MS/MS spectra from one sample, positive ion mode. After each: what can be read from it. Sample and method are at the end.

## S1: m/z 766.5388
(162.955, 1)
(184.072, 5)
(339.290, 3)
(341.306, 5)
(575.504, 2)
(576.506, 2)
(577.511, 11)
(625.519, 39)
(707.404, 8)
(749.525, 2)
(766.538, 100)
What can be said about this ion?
Ion formula C43H77NO8P+; adduct and structure open. Class: Glycerophospholipids. Confidence 0.98. Retention 5.4 min.
Peaks: 184.072: C5H15NO4P+; 339.290: C21H39O3+; 575.504: C37H67O4+; 625.519: C41H69O4+; 766.538: precursor

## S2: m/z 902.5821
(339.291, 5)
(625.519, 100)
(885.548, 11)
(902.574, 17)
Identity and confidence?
C47H85NO13P+; most likely C47H81O13P as [M+NH4]+. No structure assigned. Class: Glycerophospholipids. Confidence 1.00. Retention 5.4 min.
Peaks: 885.548: C47H82O13P+ (loss of NH3); 902.574: precursor

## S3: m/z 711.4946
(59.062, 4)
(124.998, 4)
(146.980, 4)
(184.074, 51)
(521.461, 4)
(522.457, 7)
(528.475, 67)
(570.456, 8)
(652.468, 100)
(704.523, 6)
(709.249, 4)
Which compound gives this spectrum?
No confident match or formula. Retention 5.4 min.

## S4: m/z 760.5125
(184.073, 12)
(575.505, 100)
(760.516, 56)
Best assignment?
Fragments are those of a phosphatidylserine. Mass fits PS 34:2, C40H74NO10P, as [M+H]+. Sum composition; the individual chains are not resolved. Retention 5.4 min.
Peaks: 575.505: C37H67O4+; 760.516: precursor

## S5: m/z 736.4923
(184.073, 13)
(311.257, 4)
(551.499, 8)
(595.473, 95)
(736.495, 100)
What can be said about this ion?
Ion formula C41H71NO8P+; adduct and structure open. Confidence 0.99. Retention 5.5 min.
Peaks: 184.073: C5H15NO4P+; 311.257: C19H35O3+; 551.499: C35H67O4+; 595.473: C39H63O4+; 736.495: precursor

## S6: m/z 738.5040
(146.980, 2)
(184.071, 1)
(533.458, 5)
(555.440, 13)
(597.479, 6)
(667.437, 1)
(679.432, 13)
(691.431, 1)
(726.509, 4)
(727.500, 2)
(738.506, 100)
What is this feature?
Ion formula C39H74NNaO8P+; adduct and structure open. Class: Glycerophospholipids. Confidence 0.91. Retention 5.5 min.
Peaks: 146.980: C2H5NaO4P+; 679.432: C36H65NaO8P+ (loss of C3H9N); 738.506: precursor

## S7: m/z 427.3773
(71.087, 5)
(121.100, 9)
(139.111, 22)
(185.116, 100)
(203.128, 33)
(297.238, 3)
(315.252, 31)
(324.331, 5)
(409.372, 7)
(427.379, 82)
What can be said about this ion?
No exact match. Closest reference: Di(2-ethylhexyl) adipate, CCCCC(CC)COC(=O)CCCCC(=O)OCC(CC)CCCC ([M+H]+ 371.3156), shifted by +56.0626 (+C4H8). Likely C26H50O4, observed as [M+H]+. The formula is firmer than the structure. Retention 5.5 min.
Peaks: 185.116: C10H17O3+; 203.128: C10H19O4+; 315.252: C18H35O4+; 427.379: precursor

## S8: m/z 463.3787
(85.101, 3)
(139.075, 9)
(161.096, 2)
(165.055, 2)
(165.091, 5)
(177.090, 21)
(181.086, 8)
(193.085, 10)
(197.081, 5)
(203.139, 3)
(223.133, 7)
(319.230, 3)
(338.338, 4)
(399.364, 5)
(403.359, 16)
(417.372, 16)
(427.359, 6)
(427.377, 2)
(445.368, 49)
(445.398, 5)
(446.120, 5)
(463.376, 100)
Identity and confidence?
C29H51O4+; most likely C29H50O4 as [M+H]+. No structure assigned. Confidence 0.84. Retention 5.5 min.
Peaks: 85.101: C6H13+; 139.075: C8H11O2+; 161.096: C11H13O+; 165.055: C9H9O3+; 165.091: C10H13O2+; 177.090: C11H13O2+; 181.086: C10H13O3+; 193.085: C11H13O3+; 197.081: C10H13O4+; 223.133: C13H19O3+; 399.364: C28H47O+ (loss of CH2O2 + H2O); 403.359: C27H47O2+ (loss of C2H4O2); 417.372: C28H49O2+ (loss of CH2O2); 427.359: C29H47O2+ (loss of 2 H2O); 445.368: C29H49O3+ (loss of H2O); 463.376: precursor
Ranked candidates for C29H50O4 [M+H]+: CC1=C(C)C(=O)C2(CCC(C)(O)CCCC(C)CCCC(C)CCCC(C)C)OC2(C)C1=O 12%; Alpha-Tocospiro A, CC(=O)C1(O)C(C)=C(C)C(=O)C12CCC(C)(CCCC(C)CCCC(C)CCCC(C)C)O2 11%; CC1=C(CCC(C)(O)CCCC(C)CCCC(C)CCCC(C)C)C(=O)C2(C)OC2(C)C1=O 11%; CC(=O)C12OC(C)(CCCC(C)CCCC(C)CCCC(C)C)CCC1(O)C(=O)C(C)=C2C 5%; CC1=C2CCC(C)(CCCC(C)CCCC(C)CCCC(C)C)OC23OC3(C)C(C)(O)C1=O 3%; none of these 58%

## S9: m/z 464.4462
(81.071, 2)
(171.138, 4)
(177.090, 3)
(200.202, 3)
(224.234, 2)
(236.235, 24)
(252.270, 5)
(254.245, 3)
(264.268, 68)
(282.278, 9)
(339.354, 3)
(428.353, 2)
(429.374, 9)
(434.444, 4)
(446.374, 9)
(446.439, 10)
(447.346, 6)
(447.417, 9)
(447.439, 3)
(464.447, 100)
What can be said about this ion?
ceramide; Cer 30:1;O2; C30H59NO3; [M+H-H2O]+. Retention 5.5 min.
Peaks: 171.138: C10H19O2+; 200.202: C12H26NO+; 236.235: C16H30N+; 252.270: C17H34N+; 264.268: C18H34N+; 282.278: C18H36NO+; 447.417: C30H55O2+ (loss of NH3); 464.447: precursor

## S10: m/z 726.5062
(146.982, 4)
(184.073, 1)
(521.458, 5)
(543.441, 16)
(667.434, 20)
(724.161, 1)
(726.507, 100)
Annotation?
Ion formula C38H74NNaO8P+; adduct and structure open. Confidence 0.98. Retention 5.5 min.
Peaks: 146.982: C2H5NaO4P+; 521.458: C33H61O4+; 667.434: C35H65NaO8P+ (loss of C3H9N); 726.507: precursor

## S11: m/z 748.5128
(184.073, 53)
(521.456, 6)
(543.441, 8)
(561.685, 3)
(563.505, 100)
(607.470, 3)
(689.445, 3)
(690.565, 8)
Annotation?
PS 33:1, C39H74NO10P, [M+H]+; phosphatidylserine by its class-specific fragments. Retention 5.5 min.
Peaks: 521.456: C33H61O4+; 563.505: C36H67O4+

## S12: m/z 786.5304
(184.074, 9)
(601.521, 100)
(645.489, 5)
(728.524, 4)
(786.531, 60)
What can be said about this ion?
Level 3: PS 36:3 | C42H76NO10P | [M+H]+. Sum composition; the individual chains are not resolved. Retention 5.5 min.
Peaks: 601.521: C39H69O4+; 786.531: precursor

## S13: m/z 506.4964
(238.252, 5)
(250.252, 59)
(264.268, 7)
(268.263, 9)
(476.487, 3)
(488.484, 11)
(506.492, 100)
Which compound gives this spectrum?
Ion formula C33H64NO2+; adduct and structure open. Class: Sphingolipids. Confidence 1.00. Retention 5.5 min.
Peaks: 238.252: C16H32N+; 250.252: C17H32N+; 264.268: C18H34N+; 268.263: C17H34NO+; 488.484: C33H62NO+ (loss of H2O); 506.492: precursor

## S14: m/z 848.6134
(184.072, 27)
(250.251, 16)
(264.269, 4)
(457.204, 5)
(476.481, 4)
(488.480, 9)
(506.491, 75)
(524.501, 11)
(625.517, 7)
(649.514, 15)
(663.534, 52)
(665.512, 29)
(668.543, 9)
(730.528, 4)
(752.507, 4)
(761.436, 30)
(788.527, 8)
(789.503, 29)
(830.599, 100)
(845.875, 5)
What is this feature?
C45H86NO13+; most likely C45H85NO13 as [M+H]+. No structure assigned. Class: Sphingolipids. Confidence 0.96. Retention 5.6 min.
Peaks: 184.072: C9H12O4+•; 250.251: C17H32N+; 476.481: C32H62NO+; 488.480: C33H62NO+; 506.491: C33H64NO2+; 524.501: C33H66NO3+; 668.543: C39H74NO7+; 830.599: C45H84NO12+ (loss of H2O)

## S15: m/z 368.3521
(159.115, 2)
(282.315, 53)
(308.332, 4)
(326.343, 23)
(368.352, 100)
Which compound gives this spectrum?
Ion formula C23H46NO2+; adduct and structure open. Confidence 0.98. Retention 5.6 min.
Peaks: 282.315: C19H40N+ (loss of C4H6O2); 308.332: C21H42N+ (loss of C2H4O2); 326.343: C21H44NO+ (loss of C2H2O); 368.352: precursor

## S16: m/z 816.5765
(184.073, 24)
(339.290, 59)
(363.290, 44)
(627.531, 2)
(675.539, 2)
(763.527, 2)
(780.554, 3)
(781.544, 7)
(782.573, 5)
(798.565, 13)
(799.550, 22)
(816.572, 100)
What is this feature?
Ion formula C44H83NO10P+; adduct and structure open. Confidence 0.98. Retention 5.6 min.
Peaks: 184.073: C5H15NO4P+; 339.290: C21H39O3+; 363.290: C23H39O3+; 627.531: C41H71O4+; 780.554: C44H79NO8P+ (loss of 2 H2O); 798.565: C44H81NO9P+ (loss of H2O); 799.550: C44H80O10P+ (loss of NH3); 816.572: precursor

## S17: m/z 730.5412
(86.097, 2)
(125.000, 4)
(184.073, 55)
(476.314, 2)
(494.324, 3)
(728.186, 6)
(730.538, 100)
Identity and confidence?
Fragments are those of a phosphatidylcholine. Mass fits PC 32:2, C40H76NO8P, as [M+H]+. Retention 5.6 min.
Peaks: 125.000: C2H6O4P+; 184.073: C5H15NO4P+; 494.324: C24H49NO7P+; 730.538: precursor

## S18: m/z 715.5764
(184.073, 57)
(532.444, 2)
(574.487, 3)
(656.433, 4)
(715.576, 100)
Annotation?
sphingomyelin; SM 35:2;O2; C40H79N2O6P; [M+H]+. Retention 5.7 min.
Peaks: 184.073: C5H15NO4P+; 715.576: precursor

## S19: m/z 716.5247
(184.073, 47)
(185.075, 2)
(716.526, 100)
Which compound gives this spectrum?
Ion formula C39H75NO8P+; adduct and structure open. Class: Glycerophospholipids. Confidence 0.98. Retention 5.7 min.
Peaks: 184.073: C5H15NO4P+; 716.526: precursor

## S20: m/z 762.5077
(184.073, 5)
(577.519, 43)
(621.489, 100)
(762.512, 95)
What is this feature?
[M+H]+ of PE 38:7, C43H72NO8P (rule-based lipid annotation). Retention 5.7 min.
Peaks: 577.519: C37H69O4+; 621.489: C41H65O4+; 762.512: precursor

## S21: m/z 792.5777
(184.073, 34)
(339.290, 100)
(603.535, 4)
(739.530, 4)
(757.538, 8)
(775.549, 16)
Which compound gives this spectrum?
Ion formula C42H83NO10P+; adduct and structure open. Class: Glycerophospholipids. Confidence 0.98. Retention 5.7 min.
Peaks: 184.073: C5H15NO4P+; 339.290: C21H39O3+; 757.538: C42H78O9P+ (loss of H2O + NH3); 775.549: C42H80O10P+ (loss of NH3)

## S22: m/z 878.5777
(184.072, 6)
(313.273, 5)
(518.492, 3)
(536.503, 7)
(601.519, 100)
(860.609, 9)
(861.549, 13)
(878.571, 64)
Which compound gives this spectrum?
PI 36:3, C45H81O13P, [M+NH4]+; phosphatidylinositol by its class-specific fragments. Retention 5.7 min.
Peaks: 313.273: C19H37O3+; 536.503: C34H66NO3+; 601.519: C39H69O4+; 861.549: C45H82O13P+ (loss of NH3); 878.571: precursor

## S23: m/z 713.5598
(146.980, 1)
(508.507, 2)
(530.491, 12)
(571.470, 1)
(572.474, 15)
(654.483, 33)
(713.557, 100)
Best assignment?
Lipid SM 33:0;O2 (C38H79N2O6P, [M+Na]+); chains and positions are not fixed. Confidence 0.95. Retention 5.8 min.
Peaks: 508.507: C33H66NO2+; 572.474: C31H68NNaO4P+; 654.483: C35H70NNaO6P+ (loss of C3H9N); 713.557: precursor

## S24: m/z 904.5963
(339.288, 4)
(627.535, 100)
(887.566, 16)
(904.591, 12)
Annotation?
C47H87NO13P+; most likely C47H83O13P as [M+NH4]+. No structure assigned. Confidence 1.00. Retention 5.8 min.
Peaks: 339.288: C21H39O3+; 627.535: C41H71O4+; 887.566: C47H84O13P+ (loss of NH3); 904.591: precursor

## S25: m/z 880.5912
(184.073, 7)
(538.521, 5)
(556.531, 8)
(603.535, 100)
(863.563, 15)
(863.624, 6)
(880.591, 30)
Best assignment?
phosphatidylinositol; PI 36:2; C45H83O13P; [M+NH4]+. Retention 5.9 min.
Peaks: 538.521: C34H68NO3+; 556.531: C34H70NO4+; 603.535: C39H71O4+; 863.563: C45H84O13P+ (loss of NH3); 880.591: precursor

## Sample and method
Organism: Homo sapiens
Genotype: empty vector
Treatment: oleic acid
Time: 24 h
Strain: Huh7 Lok cell line
Dose: 200 uM
Method: QTOF positive mode
Material: cells
Medium: delipidated serum DMEM
Data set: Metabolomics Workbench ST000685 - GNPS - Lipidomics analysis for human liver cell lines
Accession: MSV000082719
